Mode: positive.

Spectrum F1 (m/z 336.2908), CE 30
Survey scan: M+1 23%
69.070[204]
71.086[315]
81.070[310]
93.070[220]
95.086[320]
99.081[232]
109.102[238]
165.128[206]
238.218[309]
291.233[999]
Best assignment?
C21H38NO2+; most likely C21H37NO2 as [M+H]+. No structure assigned. tR 448 s.
Peak formulas, by exact mass: 69.070 C5H9+ | 71.086 C5H11+ | 81.070 C6H9+ | 93.070 C7H9+ | 95.086 C7H11+ | 99.081 C6H11O+ | 109.102 C8H13+ | 165.128 C11H17O+ | 238.218 C15H28NO+ | 291.233 C19H31O2+

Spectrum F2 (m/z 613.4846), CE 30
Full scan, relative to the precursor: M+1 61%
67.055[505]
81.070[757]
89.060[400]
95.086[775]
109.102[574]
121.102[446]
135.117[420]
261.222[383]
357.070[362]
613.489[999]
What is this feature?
Tentative: DG 36:6 (C39H64O5, [M+H]+). Only the total of carbons and double bonds is known. tR 433 s.
Peak formulas, by exact mass: 67.055 C5H7+ | 81.070 C6H9+ | 95.086 C7H11+ | 109.102 C8H13+ | 121.102 C9H13+ | 135.117 C10H15+ | 261.222 C18H29O+ | 613.489 C39H65O5+ (precursor)

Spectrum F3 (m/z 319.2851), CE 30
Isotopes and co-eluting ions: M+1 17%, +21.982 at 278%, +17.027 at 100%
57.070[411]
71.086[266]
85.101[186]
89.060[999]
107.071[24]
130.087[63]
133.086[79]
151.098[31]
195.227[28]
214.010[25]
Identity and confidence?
[M+H]+, C18H38O4, CCCCCCCCCCCCOCCOCCOCCO, Triethylene Glycol Monododecyl Ether [level 2] The spectrum does not place double bonds or branches. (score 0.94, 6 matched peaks). tR 441 s.
Peak formulas, by exact mass: 57.070 C4H9+ | 71.086 C5H11+ | 85.101 C6H13+ | 151.098 C6H15O4+

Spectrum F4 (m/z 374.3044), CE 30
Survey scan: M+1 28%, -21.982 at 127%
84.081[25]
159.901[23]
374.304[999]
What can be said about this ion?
Composition C22H41NNaO2+; not identified further. This ion alone may not settle the call. tR 444 s.
Peak formulas, by exact mass: 84.081 C5H10N+ | 374.304 C22H41NNaO2+ (precursor)

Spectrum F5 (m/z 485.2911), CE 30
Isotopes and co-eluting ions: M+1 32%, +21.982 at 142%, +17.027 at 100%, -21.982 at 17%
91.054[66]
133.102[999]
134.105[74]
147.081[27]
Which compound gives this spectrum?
C29H40O6, [M+H]+: CCCc1ccc(C2OC(C(O)CO)C3OC(c4ccc(CCC)cc4)OC(CCC)C3O2)cc1 or an isomer (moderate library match). tR 424 s.
Peak formulas, by exact mass: 91.054 C7H7+ | 133.102 C10H13+ | 147.081 C10H11O+

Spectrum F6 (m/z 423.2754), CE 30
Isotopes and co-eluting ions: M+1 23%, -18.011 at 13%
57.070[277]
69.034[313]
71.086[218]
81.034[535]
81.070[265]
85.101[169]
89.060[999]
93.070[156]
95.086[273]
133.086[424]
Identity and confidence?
Composition C24H39O6+; not identified further. tR 441 s.
Peak formulas, by exact mass: 57.070 C4H9+ | 69.034 C4H5O+ | 71.086 C5H11+ | 81.034 C5H5O+ | 81.070 C6H9+ | 85.101 C6H13+ | 93.070 C7H9+ | 95.086 C7H11+

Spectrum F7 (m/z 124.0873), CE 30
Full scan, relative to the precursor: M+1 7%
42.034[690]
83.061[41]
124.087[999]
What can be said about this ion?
C6H10N3+; most likely C6H9N3 as [M+H]+. No structure assigned. tR 443 s.
Possible structures for C6H9N3 [M+H]+ (probability): 2,4,6-trimethyl-1,3,5-triazine, Cc1nc(C)nc(C)n1 0.43 | 3,3'-Iminobispropanenitrile, N#CCCNCCC#N 0.10 | 2,5-dimethylpyrimidin-4-amine, Cc1ncc(C)c(N)n1 0.03 | something else 0.44
Peak formulas, by exact mass: 42.034 C2H4N+ | 83.061 C4H7N2+ | 124.087 C6H10N3+ (precursor)

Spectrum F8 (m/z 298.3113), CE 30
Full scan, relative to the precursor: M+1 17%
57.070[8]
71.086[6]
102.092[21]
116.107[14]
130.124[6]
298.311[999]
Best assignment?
C19H40NO+; most likely C19H39NO as [M+H]+. No structure assigned. tR 424 s.
Peak formulas, by exact mass: 57.070 C4H9+ | 71.086 C5H11+ | 102.092 C5H12NO+ | 116.107 C6H14NO+ | 130.124 C7H16NO+ | 298.311 C19H40NO+ (precursor)

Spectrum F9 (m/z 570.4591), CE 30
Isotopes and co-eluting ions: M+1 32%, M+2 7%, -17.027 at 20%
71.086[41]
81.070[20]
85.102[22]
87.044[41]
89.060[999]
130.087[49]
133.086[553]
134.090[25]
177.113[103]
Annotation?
C29H64NO9+; most likely C29H60O9 as [M+NH4]+. No structure assigned. tR 450 s.
Possible structures for C29H60O9 [M+NH4]+ (probability): CCCCCCCCCCCC(C)OCCOCCOCCOCCOCCOCCOCCOCCO 0.26 | CCCCCCCCCCCCCOCCOCCOCCOCCOCCOCCOCCOCCO 0.14 | CCCCCCCCCCC(CC)OCCOCCOCCOCCOCCOCCOCCOCCO (in silico) 0.04 | CCCCCCC(CCCCCC)OCCOCCOCCOCCOCCOCCOCCOCCO (in silico) 0.03 | something else 0.53
Peak formulas, by exact mass: 71.086 C5H11+ | 87.044 C4H7O2+ | 89.060 C4H9O2+ | 133.086 C6H13O3+ | 177.113 C8H17O4+

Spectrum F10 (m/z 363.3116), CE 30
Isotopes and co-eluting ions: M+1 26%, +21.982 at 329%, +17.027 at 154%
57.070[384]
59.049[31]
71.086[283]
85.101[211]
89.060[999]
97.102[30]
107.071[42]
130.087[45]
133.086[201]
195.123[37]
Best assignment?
C20H42O5, [M+H]+: 3,6,9,12-Tetraoxatetracosan-1-ol or an isomer (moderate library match). CCCCCCCCCCCCOCCOCCOCCOCCO Chain, branch and double-bond positions are not determined. tR 441 s.
Peak formulas, by exact mass: 57.070 C4H9+ | 71.086 C5H11+ | 85.101 C6H13+ | 97.102 C7H13+ | 107.071 C4H11O3+ | 195.123 C8H19O5+

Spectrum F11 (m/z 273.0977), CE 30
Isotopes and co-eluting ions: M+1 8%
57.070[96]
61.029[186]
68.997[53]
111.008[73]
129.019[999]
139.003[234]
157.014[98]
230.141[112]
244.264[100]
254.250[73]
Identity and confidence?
Composition C12H17O7+; not identified further. Likely class: Carboxylic acids and derivatives. tR 422 s.
Peak formulas, by exact mass: 57.070 C4H9+ | 61.029 C2H5O2+ | 68.997 C3HO2+ | 111.008 C5H3O3+ | 129.019 C5H5O4+ | 157.014 C6H5O5+

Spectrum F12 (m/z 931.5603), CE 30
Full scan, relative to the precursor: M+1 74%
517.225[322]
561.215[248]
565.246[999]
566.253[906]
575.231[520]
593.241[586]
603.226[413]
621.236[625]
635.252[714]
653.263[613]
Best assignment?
No confident match or formula. tR 442 s.

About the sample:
Species: Acinetobacter johnsonii
Acquired on: Thermo Orbitrap Exploris 120
Strain: isolate F22
Material: sterilized milk culture
Treatment: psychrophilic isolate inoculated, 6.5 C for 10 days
Group: psychrophile
Method: positive ion mode
Sample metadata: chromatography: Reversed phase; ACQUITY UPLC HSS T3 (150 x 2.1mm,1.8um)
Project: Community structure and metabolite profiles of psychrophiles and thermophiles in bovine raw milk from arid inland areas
